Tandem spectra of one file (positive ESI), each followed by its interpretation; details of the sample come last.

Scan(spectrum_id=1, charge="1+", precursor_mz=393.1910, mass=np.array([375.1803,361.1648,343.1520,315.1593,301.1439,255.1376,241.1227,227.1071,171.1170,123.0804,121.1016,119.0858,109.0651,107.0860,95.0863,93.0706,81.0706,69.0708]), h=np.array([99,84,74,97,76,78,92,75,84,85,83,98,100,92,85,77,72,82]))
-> C21H29O7+; most likely C21H28O7 as [M+H]+. No structure assigned. Retention 9.0 min.
Peak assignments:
  69.0708: C5H9+
  81.0706: C6H9+
  93.0706: C7H9+
  95.0863: C7H11+
  107.0860: C8H11+
  109.0651: C7H9O+
  119.0858: C9H11+
  171.1170: C13H15+
  227.1071: C15H15O2+
  241.1227: C16H17O2+
  301.1439: C18H21O4+
  315.1593: C19H23O4+
  361.1648: C20H25O6+
  375.1803: C21H27O6+

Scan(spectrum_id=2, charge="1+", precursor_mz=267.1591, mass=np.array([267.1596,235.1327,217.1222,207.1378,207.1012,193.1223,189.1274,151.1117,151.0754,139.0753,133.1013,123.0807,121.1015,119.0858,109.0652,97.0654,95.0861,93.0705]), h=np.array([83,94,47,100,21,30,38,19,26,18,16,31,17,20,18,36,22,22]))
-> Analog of Methyl jasmonate (CCC=CCC1C(=O)CCC1CC(=O)OC); mass difference +42.0106, +C2H2O. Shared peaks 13, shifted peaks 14. Ion C15H23O4+, neutral C15H22O4. The scaffold is a hypothesis. Retention 9.0 min.
Peak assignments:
  93.0705: C7H9+
  95.0861: C7H11+
  97.0654: C6H9O+
  109.0652: C7H9O+
  119.0858: C9H11+
  139.0753: C8H11O2+
  151.0754: C9H11O2+
  151.1117: C10H15O+
  189.1274: C13H17O+
  193.1223: C12H17O2+
  207.1378: C13H19O2+
  217.1222: C14H17O2+
  235.1327: C14H19O3+
  267.1596: C15H23O4+ (precursor)

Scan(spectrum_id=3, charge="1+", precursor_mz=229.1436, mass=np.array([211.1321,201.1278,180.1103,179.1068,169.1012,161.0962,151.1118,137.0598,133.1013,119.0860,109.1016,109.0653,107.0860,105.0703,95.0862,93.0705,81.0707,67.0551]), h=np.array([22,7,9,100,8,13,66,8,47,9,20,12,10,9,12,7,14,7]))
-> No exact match. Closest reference: 10-Methoxy-10-oxodecanoic acid, COC(=O)CCCCCCCCC(=O)O ([M+H]+ 217.1434), shifted by +12.0000 (+C). (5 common, 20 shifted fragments) So [M+H]+ of C12H20O4. The link is tentative. Retention 9.0 min.
Peak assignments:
  67.0551: C5H7+
  81.0707: C6H9+
  93.0705: C7H9+
  95.0862: C7H11+
  105.0703: C8H9+
  107.0860: C8H11+
  109.0653: C7H9O+
  109.1016: C8H13+
  119.0860: C9H11+
  151.1118: C10H15O+
  161.0962: C11H13O+
  179.1068: C11H15O2+

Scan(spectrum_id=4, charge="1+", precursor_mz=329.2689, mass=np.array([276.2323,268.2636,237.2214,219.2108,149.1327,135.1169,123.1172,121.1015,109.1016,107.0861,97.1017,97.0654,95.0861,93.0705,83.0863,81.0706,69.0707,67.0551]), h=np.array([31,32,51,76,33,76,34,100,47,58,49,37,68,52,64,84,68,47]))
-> C19H37O4+; most likely C19H36O4 as [M+H]+. No structure assigned. Likely class: Glycerolipids. Retention 9.0 min.
Peak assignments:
  67.0551: C5H7+
  69.0707: C5H9+
  81.0706: C6H9+
  83.0863: C6H11+
  93.0705: C7H9+
  95.0861: C7H11+
  97.0654: C6H9O+
  97.1017: C7H13+
  107.0861: C8H11+
  109.1016: C8H13+
  123.1172: C9H15+
  135.1169: C10H15+
  149.1327: C11H17+
  219.2108: C16H27+
  237.2214: C16H29O+

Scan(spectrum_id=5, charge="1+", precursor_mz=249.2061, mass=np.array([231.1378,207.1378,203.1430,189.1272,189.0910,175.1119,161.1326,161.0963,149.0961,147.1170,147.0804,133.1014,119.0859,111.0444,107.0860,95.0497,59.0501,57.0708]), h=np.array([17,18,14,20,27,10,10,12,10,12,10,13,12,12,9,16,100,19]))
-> C13H29O4+; most likely C13H28O4 as [M+H]+. No structure assigned. Likely class: Organooxygen compounds. Retention 9.1 min.
Peak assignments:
  57.0708: C4H9+
  59.0501: C3H7O+
  95.0497: C6H7O+
  107.0860: C8H11+
  119.0859: C9H11+
  147.1170: C11H15+
  161.1326: C12H17+

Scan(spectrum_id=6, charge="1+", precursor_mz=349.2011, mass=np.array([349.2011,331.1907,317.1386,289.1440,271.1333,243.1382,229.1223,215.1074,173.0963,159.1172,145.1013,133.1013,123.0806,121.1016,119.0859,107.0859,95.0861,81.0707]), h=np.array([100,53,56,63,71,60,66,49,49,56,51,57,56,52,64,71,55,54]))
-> The ion is C20H29O5+. Retention 9.1 min.
Peak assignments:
  81.0707: C6H9+
  95.0861: C7H11+
  107.0859: C8H11+
  119.0859: C9H11+
  145.1013: C11H13+
  159.1172: C12H15+
  173.0963: C12H13O+
  215.1074: C14H15O2+
  229.1223: C15H17O2+
  243.1382: C16H19O2+
  271.1333: C17H19O3+
  289.1440: C17H21O4+
  331.1907: C20H27O4+
  349.2011: C20H29O5+ (precursor)

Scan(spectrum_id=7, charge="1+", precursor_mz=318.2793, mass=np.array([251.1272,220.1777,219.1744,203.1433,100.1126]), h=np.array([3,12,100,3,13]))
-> The ion is C21H36NO+. Retention 9.2 min.
Peak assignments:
  100.1126: C6H14N+
  219.1744: C15H23O+

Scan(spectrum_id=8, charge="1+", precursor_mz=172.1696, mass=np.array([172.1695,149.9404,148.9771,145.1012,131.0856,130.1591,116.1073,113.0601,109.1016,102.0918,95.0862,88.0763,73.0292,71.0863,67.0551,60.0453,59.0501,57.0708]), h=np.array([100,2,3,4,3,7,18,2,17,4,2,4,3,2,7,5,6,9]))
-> C10H22NO+; most likely C10H21NO as [M+H]+. No structure assigned. Retention 9.2 min.
Ranked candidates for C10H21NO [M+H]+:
  N,N-Dibutylacetamide, CCCCN(CCCC)C(C)=O 0.10
  none of these 0.90
Peak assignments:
  57.0708: C4H9+
  59.0501: C3H7O+
  60.0453: C2H6NO+
  67.0551: C5H7+
  71.0863: C5H11+
  88.0763: C4H10NO+
  95.0862: C7H11+
  102.0918: C5H12NO+
  109.1016: C8H13+
  116.1073: C6H14NO+
  130.1591: C8H20N+
  172.1695: C10H22NO+ (precursor)

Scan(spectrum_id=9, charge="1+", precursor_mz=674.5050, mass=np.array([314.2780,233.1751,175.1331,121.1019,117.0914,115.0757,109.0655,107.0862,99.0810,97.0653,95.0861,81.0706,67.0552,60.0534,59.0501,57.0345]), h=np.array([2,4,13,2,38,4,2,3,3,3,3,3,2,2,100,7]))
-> C33H68O12, seen as [M+NH4]+; assigned to PPG (11), CC(O)COC(C)COC(C)COC(C)COC(C)COC(C)COC(C)COC(C)COC(C)COC(C)COC(C)CO. Likely class: Organooxygen compounds. Retention 9.3 min.
Ranked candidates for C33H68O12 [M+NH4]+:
  PPG (11), CC(O)COC(C)COC(C)COC(C)COC(C)COC(C)COC(C)COC(C)COC(C)COC(C)COC(C)CO 0.91
  none of these 0.09
Peak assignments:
  57.0345: C3H5O+
  59.0501: C3H7O+
  115.0757: C6H11O2+
  117.0914: C6H13O2+
  175.1331: C9H19O3+
  233.1751: C12H25O4+

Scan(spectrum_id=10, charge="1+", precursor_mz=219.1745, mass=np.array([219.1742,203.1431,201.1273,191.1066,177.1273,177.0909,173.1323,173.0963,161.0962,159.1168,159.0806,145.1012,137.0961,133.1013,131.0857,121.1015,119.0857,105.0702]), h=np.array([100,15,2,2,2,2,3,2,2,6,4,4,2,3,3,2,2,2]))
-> The ion is C15H23O+. Retention 9.3 min.
Peak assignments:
  105.0702: C8H9+
  119.0857: C9H11+
  131.0857: C10H11+
  137.0961: C9H13O+
  145.1012: C11H13+
  159.1168: C12H15+
  161.0962: C11H13O+
  173.1323: C13H17+
  177.1273: C12H17O+
  203.1431: C14H19O+
  219.1742: C15H23O+ (precursor)

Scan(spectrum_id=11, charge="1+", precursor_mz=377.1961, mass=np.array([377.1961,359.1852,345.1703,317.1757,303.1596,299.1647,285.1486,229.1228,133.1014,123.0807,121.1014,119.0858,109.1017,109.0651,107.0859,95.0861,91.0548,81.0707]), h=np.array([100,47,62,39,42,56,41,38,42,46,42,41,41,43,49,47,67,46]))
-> The ion is C21H29O6+. Likely class: Prenol lipids. Retention 9.3 min.
Peak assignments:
  81.0707: C6H9+
  91.0548: C7H7+
  95.0861: C7H11+
  107.0859: C8H11+
  109.0651: C7H9O+
  109.1017: C8H13+
  119.0858: C9H11+
  229.1228: C15H17O2+
  285.1486: C18H21O3+
  299.1647: C19H23O3+
  303.1596: C18H23O4+
  317.1757: C19H25O4+
  345.1703: C20H25O5+
  359.1852: C21H27O5+
  377.1961: C21H29O6+ (precursor)

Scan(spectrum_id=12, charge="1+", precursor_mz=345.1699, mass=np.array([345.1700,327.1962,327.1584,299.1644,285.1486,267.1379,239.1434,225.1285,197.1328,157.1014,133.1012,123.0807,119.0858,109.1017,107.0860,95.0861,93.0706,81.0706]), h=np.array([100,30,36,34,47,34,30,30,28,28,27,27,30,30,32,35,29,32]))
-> The ion is C20H25O5+. Retention 9.3 min.
Peak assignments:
  81.0706: C6H9+
  93.0706: C7H9+
  95.0861: C7H11+
  107.0860: C8H11+
  109.1017: C8H13+
  119.0858: C9H11+
  157.1014: C12H13+
  197.1328: C15H17+
  225.1285: C16H17O+
  239.1434: C17H19O+
  267.1379: C18H19O2+
  285.1486: C18H21O3+
  299.1644: C19H23O3+
  345.1700: C20H25O5+ (precursor)

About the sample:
Source given for the study: environmental samples
Sample: method: laboratory 12; extract: PPL solid-phase extraction; material: algae extract 15% in marine DOM
Project: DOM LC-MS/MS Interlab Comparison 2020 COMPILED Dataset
